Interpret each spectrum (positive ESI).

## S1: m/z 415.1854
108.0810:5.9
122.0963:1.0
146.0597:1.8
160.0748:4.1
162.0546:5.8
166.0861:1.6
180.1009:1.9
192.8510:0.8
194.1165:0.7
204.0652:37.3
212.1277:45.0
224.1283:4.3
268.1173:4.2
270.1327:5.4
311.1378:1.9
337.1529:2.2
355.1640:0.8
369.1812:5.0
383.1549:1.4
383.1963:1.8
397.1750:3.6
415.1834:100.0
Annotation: Ion C22H27N2O6+, likely [M+H]+ of C22H26N2O6; structure open. Confidence 1.00. RT 3.6 min.
Fragment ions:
415.1834 precursor
397.1750 C22H25N2O5+ (loss of H2O)
369.1812 C21H25N2O4+ (loss of CH2O2)
311.1378 C18H19N2O3+ (loss of C4H8O3)
270.1327 C13H20NO5+ (loss of C9H7NO)
268.1173 C13H18NO5+ (loss of C9H9NO)
224.1283 C12H18NO3+ (loss of C10H9NO3)
212.1277 C11H18NO3+
204.0652 C11H10NO3+
180.1009 C10H14NO2+
162.0546 C9H8NO2+
160.0748 C10H10NO+
146.0597 C9H8NO+
108.0810 C7H10N+

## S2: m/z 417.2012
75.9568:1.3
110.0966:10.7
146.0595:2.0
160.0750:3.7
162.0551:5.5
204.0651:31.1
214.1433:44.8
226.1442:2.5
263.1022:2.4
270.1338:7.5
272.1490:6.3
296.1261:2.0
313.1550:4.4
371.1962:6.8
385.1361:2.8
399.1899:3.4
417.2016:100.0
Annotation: Ion C22H29N2O6+, likely [M+H]+ of C22H28N2O6; structure open. Likely class: Corynanthean-type alkaloids. Confidence 0.99. RT 3.3 min.
Chance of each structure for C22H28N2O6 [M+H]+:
44% CCC1CN2C(C(=O)O)Cc3c([nH]c4ccc(O)cc34)C2CC1C(CO)C(=O)OC
56% none of these
Fragment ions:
417.2016 precursor
399.1899 C22H27N2O5+ (loss of H2O)
371.1962 C21H27N2O4+ (loss of CH2O2)
313.1550 C18H21N2O3+ (loss of C4H8O3)
272.1490 C13H22NO5+ (loss of C9H7NO)
270.1338 C13H20NO5+ (loss of C9H9NO)
263.1022 C13H15N2O4+ (loss of C9H14O2)
226.1442 C12H20NO3+ (loss of C10H9NO3)
214.1433 C11H20NO3+
204.0651 C11H10NO3+
162.0551 C9H8NO2+
160.0750 C10H10NO+
146.0595 C9H8NO+
110.0966 C7H12N+

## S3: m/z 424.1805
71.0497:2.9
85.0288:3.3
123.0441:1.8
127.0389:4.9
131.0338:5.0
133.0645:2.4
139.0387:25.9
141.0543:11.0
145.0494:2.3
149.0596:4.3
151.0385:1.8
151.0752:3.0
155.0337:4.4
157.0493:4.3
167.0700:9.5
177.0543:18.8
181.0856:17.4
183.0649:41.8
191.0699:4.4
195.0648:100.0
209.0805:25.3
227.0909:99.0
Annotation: Level 2: Morroniside | C17H26O11 | [M+NH4]+ | COC(=O)C1=COC(OC2OC(CO)C(O)C(O)C2O)C2C(C)OC(O)CC12 Stereochemistry is not determined. Belongs to Organic oxygen compounds > Organooxygen compounds. RT 3.5 min.
Fragment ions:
227.0909 C11H15O5+ (loss of C6H15NO6)
209.0805 C11H13O4+
195.0648 C10H11O4+
191.0699 C11H11O3+
183.0649 C9H11O4+
181.0856 C10H13O3+
177.0543 C10H9O3+
167.0700 C9H11O3+
157.0493 C7H9O4+
151.0752 C9H11O2+
149.0596 C9H9O2+
141.0543 C7H9O3+
139.0387 C7H7O3+
131.0338 C5H7O4+
127.0389 C6H7O3+

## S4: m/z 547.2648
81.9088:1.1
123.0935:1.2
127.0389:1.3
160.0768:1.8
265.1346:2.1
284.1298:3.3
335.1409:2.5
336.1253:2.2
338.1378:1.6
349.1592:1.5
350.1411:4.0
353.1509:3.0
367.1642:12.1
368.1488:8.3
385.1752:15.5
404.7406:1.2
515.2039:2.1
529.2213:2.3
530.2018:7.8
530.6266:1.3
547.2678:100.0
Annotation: Not annotated. RT 3.6 min.

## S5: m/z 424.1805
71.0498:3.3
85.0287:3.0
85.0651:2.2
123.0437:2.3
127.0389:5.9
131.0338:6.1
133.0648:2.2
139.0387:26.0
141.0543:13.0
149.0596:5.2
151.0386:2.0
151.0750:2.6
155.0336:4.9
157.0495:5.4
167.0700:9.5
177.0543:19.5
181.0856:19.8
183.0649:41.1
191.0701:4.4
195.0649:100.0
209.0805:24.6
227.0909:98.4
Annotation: C17H26O11, seen as [M+NH4]+. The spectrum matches Morroniside, COC(=O)C1=COC(OC2OC(CO)C(O)C(O)C2O)C2C(C)OC(O)CC12 (MSI level 2). Stereochemistry is not determined. Compound class: Organic oxygen compounds > Organooxygen compounds. RT 3.5 min.
Fragment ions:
227.0909 C11H15O5+ (loss of C6H15NO6)
209.0805 C11H13O4+
195.0649 C10H11O4+
191.0701 C11H11O3+
183.0649 C9H11O4+
181.0856 C10H13O3+
177.0543 C10H9O3+
167.0700 C9H11O3+
157.0495 C7H9O4+
151.0750 C9H11O2+
149.0596 C9H9O2+
141.0543 C7H9O3+
139.0387 C7H7O3+
131.0338 C5H7O4+
127.0389 C6H7O3+

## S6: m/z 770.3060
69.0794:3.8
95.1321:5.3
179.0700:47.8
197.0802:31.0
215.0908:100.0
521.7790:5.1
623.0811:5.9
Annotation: No annotation. RT 3.2 min.

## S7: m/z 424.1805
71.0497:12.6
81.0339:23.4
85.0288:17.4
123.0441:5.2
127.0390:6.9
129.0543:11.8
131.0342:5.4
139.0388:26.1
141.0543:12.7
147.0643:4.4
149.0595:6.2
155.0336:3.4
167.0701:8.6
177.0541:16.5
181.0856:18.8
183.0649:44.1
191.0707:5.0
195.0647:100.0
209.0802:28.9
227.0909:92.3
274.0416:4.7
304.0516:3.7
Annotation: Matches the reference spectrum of Morroniside. Formula C17H26O11, ion [M+NH4]+, structure COC(=O)C1=COC(OC2OC(CO)C(O)C(O)C2O)C2C(C)OC(O)CC12. Regioisomers cannot be ruled out by MS2. Class: Organic oxygen compounds > Organooxygen compounds. RT 3.3 min.
Fragment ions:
227.0909 C11H15O5+ (loss of C6H15NO6)
209.0802 C11H13O4+
195.0647 C10H11O4+
191.0707 C11H11O3+
183.0649 C9H11O4+
181.0856 C10H13O3+
177.0541 C10H9O3+
167.0701 C9H11O3+
149.0595 C9H9O2+
141.0543 C7H9O3+
139.0388 C7H7O3+
131.0342 C5H7O4+
127.0390 C6H7O3+

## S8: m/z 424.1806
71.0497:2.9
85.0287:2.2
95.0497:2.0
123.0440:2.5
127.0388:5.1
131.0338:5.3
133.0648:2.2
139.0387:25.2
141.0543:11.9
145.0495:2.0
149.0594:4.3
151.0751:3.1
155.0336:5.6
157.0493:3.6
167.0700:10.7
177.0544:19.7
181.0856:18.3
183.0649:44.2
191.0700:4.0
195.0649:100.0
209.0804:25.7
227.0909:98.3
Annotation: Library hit: Morroniside; C17H26O11; [M+NH4]+; COC(=O)C1=COC(OC2OC(CO)C(O)C(O)C2O)C2C(C)OC(O)CC12. Isomers are not excluded. Compound class: Organic oxygen compounds / Organooxygen compounds. RT 3.5 min.
Fragment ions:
227.0909 C11H15O5+ (loss of C6H15NO6)
209.0804 C11H13O4+
195.0649 C10H11O4+
191.0700 C11H11O3+
183.0649 C9H11O4+
181.0856 C10H13O3+
177.0544 C10H9O3+
167.0700 C9H11O3+
157.0493 C7H9O4+
151.0751 C9H11O2+
149.0594 C9H9O2+
141.0543 C7H9O3+
139.0387 C7H7O3+
131.0338 C5H7O4+
127.0388 C6H7O3+

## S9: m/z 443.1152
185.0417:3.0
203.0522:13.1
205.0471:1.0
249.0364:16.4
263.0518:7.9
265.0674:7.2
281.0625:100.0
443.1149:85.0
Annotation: Ion C17H24NaO12+, likely [M+Na]+ of C17H24O12; structure open. Likely class: Prenol lipids. Confidence 1.00. RT 3.3 min.
Fragment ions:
443.1149 precursor
281.0625 C11H14NaO7+ (loss of C6H10O5)
265.0674 C11H14NaO6+ (loss of C6H10O6)
263.0518 C11H12NaO6+ (loss of C6H12O6)
249.0364 C10H10NaO6+ (loss of C7H14O6)
203.0522 C6H12NaO6+

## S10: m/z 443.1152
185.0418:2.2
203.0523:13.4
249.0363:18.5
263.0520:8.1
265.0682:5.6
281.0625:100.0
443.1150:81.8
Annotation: Ion C17H24NaO12+, likely [M+Na]+ of C17H24O12; structure open. Likely class: Prenol lipids. Confidence 1.00. RT 3.3 min.
Fragment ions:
443.1150 precursor
281.0625 C11H14NaO7+ (loss of C6H10O5)
265.0682 C11H14NaO6+ (loss of C6H10O6)
263.0520 C11H12NaO6+ (loss of C6H12O6)
249.0363 C10H10NaO6+ (loss of C7H14O6)
203.0523 C6H12NaO6+

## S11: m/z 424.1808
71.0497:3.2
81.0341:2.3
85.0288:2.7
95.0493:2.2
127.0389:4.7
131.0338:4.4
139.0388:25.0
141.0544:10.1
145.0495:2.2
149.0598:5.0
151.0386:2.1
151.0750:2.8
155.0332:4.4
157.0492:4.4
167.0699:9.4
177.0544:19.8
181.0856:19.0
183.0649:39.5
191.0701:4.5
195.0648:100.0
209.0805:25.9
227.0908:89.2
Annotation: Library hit: Morroniside; C17H26O11; [M+NH4]+; COC(=O)C1=COC(OC2OC(CO)C(O)C(O)C2O)C2C(C)OC(O)CC12. Isomers are not excluded. Belongs to Organooxygen compounds. RT 3.4 min.
Fragment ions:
227.0908 C11H15O5+ (loss of C6H15NO6)
209.0805 C11H13O4+
195.0648 C10H11O4+
191.0701 C11H11O3+
183.0649 C9H11O4+
181.0856 C10H13O3+
177.0544 C10H9O3+
167.0699 C9H11O3+
157.0492 C7H9O4+
151.0750 C9H11O2+
149.0598 C9H9O2+
141.0544 C7H9O3+
139.0388 C7H7O3+
131.0338 C5H7O4+
127.0389 C6H7O3+

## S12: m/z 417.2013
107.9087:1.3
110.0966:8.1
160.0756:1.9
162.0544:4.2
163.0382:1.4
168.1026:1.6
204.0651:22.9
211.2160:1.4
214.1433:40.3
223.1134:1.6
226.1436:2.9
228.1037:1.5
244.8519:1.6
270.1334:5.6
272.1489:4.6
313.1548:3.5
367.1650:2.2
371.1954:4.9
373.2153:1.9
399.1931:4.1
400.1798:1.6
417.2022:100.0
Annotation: Ion C22H29N2O6+, likely [M+H]+ of C22H28N2O6; structure open. Likely class: Corynanthean-type alkaloids. Confidence 0.99. RT 3.3 min.
Chance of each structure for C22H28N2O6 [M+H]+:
44% CCC1CN2C(C(=O)O)Cc3c([nH]c4ccc(O)cc34)C2CC1C(CO)C(=O)OC
56% none of these
Fragment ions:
417.2022 precursor
371.1954 C21H27N2O4+ (loss of CH2O2)
367.1650 C21H23N2O4+ (loss of CH6O2)
313.1548 C18H21N2O3+ (loss of C4H8O3)
272.1489 C13H22NO5+ (loss of C9H7NO)
270.1334 C13H20NO5+ (loss of C9H9NO)
226.1436 C12H20NO3+ (loss of C10H9NO3)
214.1433 C11H20NO3+
204.0651 C11H10NO3+
162.0544 C9H8NO2+
160.0756 C10H10NO+
110.0966 C7H12N+

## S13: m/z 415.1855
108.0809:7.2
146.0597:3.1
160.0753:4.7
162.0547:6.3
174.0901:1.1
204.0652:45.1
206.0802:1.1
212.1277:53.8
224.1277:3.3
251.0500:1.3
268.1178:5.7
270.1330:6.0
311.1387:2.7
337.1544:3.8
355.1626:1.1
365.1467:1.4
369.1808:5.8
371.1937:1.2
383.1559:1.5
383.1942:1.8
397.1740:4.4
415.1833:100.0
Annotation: Ion C22H27N2O6+, likely [M+H]+ of C22H26N2O6; structure open. Confidence 0.99. RT 3.5 min.
Fragment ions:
415.1833 precursor
369.1808 C21H25N2O4+ (loss of CH2O2)
337.1544 C20H21N2O3+ (loss of C2H6O3)
311.1387 C18H19N2O3+ (loss of C4H8O3)
270.1330 C13H20NO5+ (loss of C9H7NO)
268.1178 C13H18NO5+ (loss of C9H9NO)
224.1277 C12H18NO3+ (loss of C10H9NO3)
212.1277 C11H18NO3+
204.0652 C11H10NO3+
162.0547 C9H8NO2+
160.0753 C10H10NO+
146.0597 C9H8NO+
108.0809 C7H10N+

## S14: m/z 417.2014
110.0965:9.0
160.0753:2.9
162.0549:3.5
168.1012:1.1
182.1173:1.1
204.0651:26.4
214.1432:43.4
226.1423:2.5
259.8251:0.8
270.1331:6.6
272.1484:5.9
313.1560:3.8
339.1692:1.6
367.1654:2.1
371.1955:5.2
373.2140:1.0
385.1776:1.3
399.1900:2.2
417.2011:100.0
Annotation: Ion C22H29N2O6+, likely [M+H]+ of C22H28N2O6; structure open. Likely class: Corynanthean-type alkaloids. Confidence 0.99. RT 3.2 min.
Chance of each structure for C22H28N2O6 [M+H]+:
44% CCC1CN2C(C(=O)O)Cc3c([nH]c4ccc(O)cc34)C2CC1C(CO)C(=O)OC
56% none of these
Fragment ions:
417.2011 precursor
399.1900 C22H27N2O5+ (loss of H2O)
371.1955 C21H27N2O4+ (loss of CH2O2)
367.1654 C21H23N2O4+ (loss of CH6O2)
272.1484 C13H22NO5+ (loss of C9H7NO)
270.1331 C13H20NO5+ (loss of C9H9NO)
214.1432 C11H20NO3+
204.0651 C11H10NO3+
162.0549 C9H8NO2+
160.0753 C10H10NO+
110.0965 C7H12N+

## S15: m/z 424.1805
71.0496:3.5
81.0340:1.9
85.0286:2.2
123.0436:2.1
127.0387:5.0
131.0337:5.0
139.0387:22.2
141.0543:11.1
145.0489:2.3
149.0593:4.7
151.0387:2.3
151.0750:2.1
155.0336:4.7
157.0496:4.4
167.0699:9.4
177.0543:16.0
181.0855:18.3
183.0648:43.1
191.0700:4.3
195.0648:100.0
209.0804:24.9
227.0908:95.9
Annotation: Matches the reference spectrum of Morroniside. Formula C17H26O11, ion [M+NH4]+, structure COC(=O)C1=COC(OC2OC(CO)C(O)C(O)C2O)C2C(C)OC(O)CC12. Isomers are not excluded. (Organic oxygen compounds > Organooxygen compounds). RT 3.5 min.
Fragment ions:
227.0908 C11H15O5+ (loss of C6H15NO6)
209.0804 C11H13O4+
195.0648 C10H11O4+
191.0700 C11H11O3+
183.0648 C9H11O4+
181.0855 C10H13O3+
177.0543 C10H9O3+
167.0699 C9H11O3+
157.0496 C7H9O4+
151.0750 C9H11O2+
149.0593 C9H9O2+
141.0543 C7H9O3+
139.0387 C7H7O3+
131.0337 C5H7O4+
127.0387 C6H7O3+

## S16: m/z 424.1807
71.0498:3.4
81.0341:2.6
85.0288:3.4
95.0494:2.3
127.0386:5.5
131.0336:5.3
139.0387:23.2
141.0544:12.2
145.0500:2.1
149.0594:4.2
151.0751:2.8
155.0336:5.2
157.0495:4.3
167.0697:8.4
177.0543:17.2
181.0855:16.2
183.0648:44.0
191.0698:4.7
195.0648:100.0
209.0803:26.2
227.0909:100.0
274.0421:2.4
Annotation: Neutral formula C17H26O11 ([M+NH4]+); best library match Morroniside, SMILES COC(=O)C1=COC(OC2OC(CO)C(O)C(O)C2O)C2C(C)OC(O)CC12. No standard was run, so an isomer is possible. Compound class: Organic oxygen compounds > Organooxygen compounds. RT 3.2 min.
Fragment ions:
227.0909 C11H15O5+ (loss of C6H15NO6)
209.0803 C11H13O4+
195.0648 C10H11O4+
191.0698 C11H11O3+
183.0648 C9H11O4+
181.0855 C10H13O3+
177.0543 C10H9O3+
167.0697 C9H11O3+
157.0495 C7H9O4+
151.0751 C9H11O2+
149.0594 C9H9O2+
141.0544 C7H9O3+
139.0387 C7H7O3+
131.0336 C5H7O4+
127.0386 C6H7O3+

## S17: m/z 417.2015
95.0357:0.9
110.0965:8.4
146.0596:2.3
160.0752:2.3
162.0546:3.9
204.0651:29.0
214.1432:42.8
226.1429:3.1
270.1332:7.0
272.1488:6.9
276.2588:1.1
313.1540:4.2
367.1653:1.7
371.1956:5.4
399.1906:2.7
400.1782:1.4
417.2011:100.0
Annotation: Ion C22H29N2O6+, likely [M+H]+ of C22H28N2O6; structure open. Likely class: Corynanthean-type alkaloids. Confidence 0.99. RT 3.2 min.
Chance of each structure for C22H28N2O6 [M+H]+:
44% CCC1CN2C(C(=O)O)Cc3c([nH]c4ccc(O)cc34)C2CC1C(CO)C(=O)OC
56% none of these
Fragment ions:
417.2011 precursor
399.1906 C22H27N2O5+ (loss of H2O)
371.1956 C21H27N2O4+ (loss of CH2O2)
367.1653 C21H23N2O4+ (loss of CH6O2)
313.1540 C18H21N2O3+ (loss of C4H8O3)
272.1488 C13H22NO5+ (loss of C9H7NO)
270.1332 C13H20NO5+ (loss of C9H9NO)
226.1429 C12H20NO3+ (loss of C10H9NO3)
214.1432 C11H20NO3+
204.0651 C11H10NO3+
162.0546 C9H8NO2+
160.0752 C10H10NO+
146.0596 C9H8NO+
110.0965 C7H12N+

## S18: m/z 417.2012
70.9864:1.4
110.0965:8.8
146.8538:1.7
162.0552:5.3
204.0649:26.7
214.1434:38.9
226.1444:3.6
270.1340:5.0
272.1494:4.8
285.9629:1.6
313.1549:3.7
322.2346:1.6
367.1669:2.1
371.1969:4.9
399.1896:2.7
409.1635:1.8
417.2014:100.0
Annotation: Ion C22H29N2O6+, likely [M+H]+ of C22H28N2O6; structure open. Likely class: Corynanthean-type alkaloids. Confidence 0.99. RT 3.4 min.
Chance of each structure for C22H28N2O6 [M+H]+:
44% CCC1CN2C(C(=O)O)Cc3c([nH]c4ccc(O)cc34)C2CC1C(CO)C(=O)OC
56% none of these
Fragment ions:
417.2014 precursor
371.1969 C21H27N2O4+ (loss of CH2O2)
313.1549 C18H21N2O3+ (loss of C4H8O3)
272.1494 C13H22NO5+ (loss of C9H7NO)
270.1340 C13H20NO5+ (loss of C9H9NO)
226.1444 C12H20NO3+ (loss of C10H9NO3)
214.1434 C11H20NO3+
204.0649 C11H10NO3+
162.0552 C9H8NO2+
110.0965 C7H12N+

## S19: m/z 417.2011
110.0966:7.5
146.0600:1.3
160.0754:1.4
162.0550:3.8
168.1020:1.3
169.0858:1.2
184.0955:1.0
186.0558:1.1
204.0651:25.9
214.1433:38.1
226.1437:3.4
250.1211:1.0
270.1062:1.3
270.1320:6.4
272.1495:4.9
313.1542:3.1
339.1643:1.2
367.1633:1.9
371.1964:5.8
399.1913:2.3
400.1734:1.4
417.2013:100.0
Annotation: Ion C22H29N2O6+, likely [M+H]+ of C22H28N2O6; structure open. Likely class: Corynanthean-type alkaloids. Confidence 0.99. RT 3.2 min.
Chance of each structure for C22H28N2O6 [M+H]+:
44% CCC1CN2C(C(=O)O)Cc3c([nH]c4ccc(O)cc34)C2CC1C(CO)C(=O)OC
56% none of these
Fragment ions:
417.2013 precursor
399.1913 C22H27N2O5+ (loss of H2O)
371.1964 C21H27N2O4+ (loss of CH2O2)
313.1542 C18H21N2O3+ (loss of C4H8O3)
272.1495 C13H22NO5+ (loss of C9H7NO)
226.1437 C12H20NO3+ (loss of C10H9NO3)
214.1433 C11H20NO3+
204.0651 C11H10NO3+
162.0550 C9H8NO2+
110.0966 C7H12N+

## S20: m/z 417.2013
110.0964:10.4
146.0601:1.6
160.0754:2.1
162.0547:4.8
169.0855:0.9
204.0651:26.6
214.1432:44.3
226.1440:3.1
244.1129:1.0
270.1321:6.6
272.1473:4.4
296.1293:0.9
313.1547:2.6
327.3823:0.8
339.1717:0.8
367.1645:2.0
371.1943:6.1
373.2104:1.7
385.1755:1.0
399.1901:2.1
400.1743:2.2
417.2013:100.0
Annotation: Ion C22H29N2O6+, likely [M+H]+ of C22H28N2O6; structure open. Likely class: Corynanthean-type alkaloids. Confidence 0.99. RT 3.2 min.
Chance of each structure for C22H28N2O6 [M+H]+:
44% CCC1CN2C(C(=O)O)Cc3c([nH]c4ccc(O)cc34)C2CC1C(CO)C(=O)OC
56% none of these
Fragment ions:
417.2013 precursor
400.1743 C22H26NO6+ (loss of NH3)
399.1901 C22H27N2O5+ (loss of H2O)
367.1645 C21H23N2O4+ (loss of CH6O2)
313.1547 C18H21N2O3+ (loss of C4H8O3)
226.1440 C12H20NO3+ (loss of C10H9NO3)
214.1432 C11H20NO3+
204.0651 C11H10NO3+
162.0547 C9H8NO2+
160.0754 C10H10NO+
110.0964 C7H12N+

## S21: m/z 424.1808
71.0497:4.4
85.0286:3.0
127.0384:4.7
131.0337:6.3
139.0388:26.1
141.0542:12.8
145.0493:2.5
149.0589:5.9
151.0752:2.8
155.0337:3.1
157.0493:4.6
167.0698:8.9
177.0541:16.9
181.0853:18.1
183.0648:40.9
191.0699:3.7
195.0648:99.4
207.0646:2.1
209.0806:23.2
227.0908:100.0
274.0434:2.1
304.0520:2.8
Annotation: Neutral formula C17H26O11 ([M+NH4]+); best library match Morroniside, SMILES COC(=O)C1=COC(OC2OC(CO)C(O)C(O)C2O)C2C(C)OC(O)CC12. Regioisomers cannot be ruled out by MS2. (Organic oxygen compounds > Organooxygen compounds). RT 3.2 min.
Fragment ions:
227.0908 C11H15O5+ (loss of C6H15NO6)
209.0806 C11H13O4+
195.0648 C10H11O4+
191.0699 C11H11O3+
183.0648 C9H11O4+
181.0853 C10H13O3+
177.0541 C10H9O3+
167.0698 C9H11O3+
157.0493 C7H9O4+
151.0752 C9H11O2+
149.0589 C9H9O2+
141.0542 C7H9O3+
139.0388 C7H7O3+
131.0337 C5H7O4+
127.0384 C6H7O3+

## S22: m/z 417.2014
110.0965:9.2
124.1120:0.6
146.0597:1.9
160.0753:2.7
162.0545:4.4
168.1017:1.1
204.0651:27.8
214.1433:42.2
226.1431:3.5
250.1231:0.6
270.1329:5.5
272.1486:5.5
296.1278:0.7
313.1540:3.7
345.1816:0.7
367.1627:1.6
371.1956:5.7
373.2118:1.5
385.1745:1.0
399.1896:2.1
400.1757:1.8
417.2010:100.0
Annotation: Ion C22H29N2O6+, likely [M+H]+ of C22H28N2O6; structure open. Likely class: Corynanthean-type alkaloids. Confidence 0.99. RT 3.6 min.
Chance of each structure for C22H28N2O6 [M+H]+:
44% CCC1CN2C(C(=O)O)Cc3c([nH]c4ccc(O)cc34)C2CC1C(CO)C(=O)OC
56% none of these
Fragment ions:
417.2010 precursor
400.1757 C22H26NO6+ (loss of NH3)
371.1956 C21H27N2O4+ (loss of CH2O2)
313.1540 C18H21N2O3+ (loss of C4H8O3)
272.1486 C13H22NO5+ (loss of C9H7NO)
270.1329 C13H20NO5+ (loss of C9H9NO)
226.1431 C12H20NO3+ (loss of C10H9NO3)
214.1433 C11H20NO3+
204.0651 C11H10NO3+
162.0545 C9H8NO2+
160.0753 C10H10NO+
146.0597 C9H8NO+
110.0965 C7H12N+

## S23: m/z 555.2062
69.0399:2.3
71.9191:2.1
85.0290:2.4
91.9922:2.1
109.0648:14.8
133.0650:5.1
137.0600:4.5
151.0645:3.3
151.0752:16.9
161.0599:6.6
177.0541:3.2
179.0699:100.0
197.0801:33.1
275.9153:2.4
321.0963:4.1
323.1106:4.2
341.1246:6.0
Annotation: Composition C26H35O13+; not identified further. Confidence 1.00. RT 3.2 min.
Fragment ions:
321.0963 C16H17O7+
197.0801 C10H13O4+
179.0699 C10H11O3+
161.0599 C10H9O2+
151.0752 C9H11O2+
137.0600 C8H9O2+
133.0650 C9H9O+
109.0648 C7H9O+

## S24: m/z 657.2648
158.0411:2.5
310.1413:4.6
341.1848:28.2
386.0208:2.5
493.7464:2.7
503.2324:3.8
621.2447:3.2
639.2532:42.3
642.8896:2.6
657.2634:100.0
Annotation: Level 4: C34H39ClF2N4O5 | [M+H]+. RT 3.4 min.
Fragment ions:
657.2634 precursor
639.2532 C34H38ClF2N4O4+ (loss of H2O)
621.2447 C34H36ClF2N4O3+ (loss of 2 H2O)
503.2324 C30H32FN2O4+ (loss of C4H8ClFN2O)
310.1413 C13H25ClNO5+
158.0411 C7H6F2NO+

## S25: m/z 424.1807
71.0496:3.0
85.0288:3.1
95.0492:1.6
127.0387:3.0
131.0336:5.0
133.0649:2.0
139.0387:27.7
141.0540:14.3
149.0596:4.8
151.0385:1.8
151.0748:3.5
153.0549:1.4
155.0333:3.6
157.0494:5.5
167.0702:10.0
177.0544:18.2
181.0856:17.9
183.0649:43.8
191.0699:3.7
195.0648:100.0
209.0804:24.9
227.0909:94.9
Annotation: Putatively Morroniside (C17H26O11, [M+NH4]+): C(O)C1OC(OC2OC=C(C(=O)OC)C3CC(O)OC(C)C23)C(O)C(O)C1O Regioisomers cannot be ruled out by MS2. Compound class: Organic oxygen compounds / Organooxygen compounds. RT 3.2 min.
Fragment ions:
227.0909 C11H15O5+ (loss of C6H15NO6)
209.0804 C11H13O4+
195.0648 C10H11O4+
191.0699 C11H11O3+
183.0649 C9H11O4+
181.0856 C10H13O3+
177.0544 C10H9O3+
167.0702 C9H11O3+
157.0494 C7H9O4+
151.0748 C9H11O2+
149.0596 C9H9O2+
141.0540 C7H9O3+
139.0387 C7H7O3+
131.0336 C5H7O4+
127.0387 C6H7O3+

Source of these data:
Organism or sample type: Hedera canariensis
MS platform: Orbitrap Fusion
Setting: botanical garden, adult live plants
Material: stem
Project: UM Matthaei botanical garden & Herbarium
Tags: Plant peptides
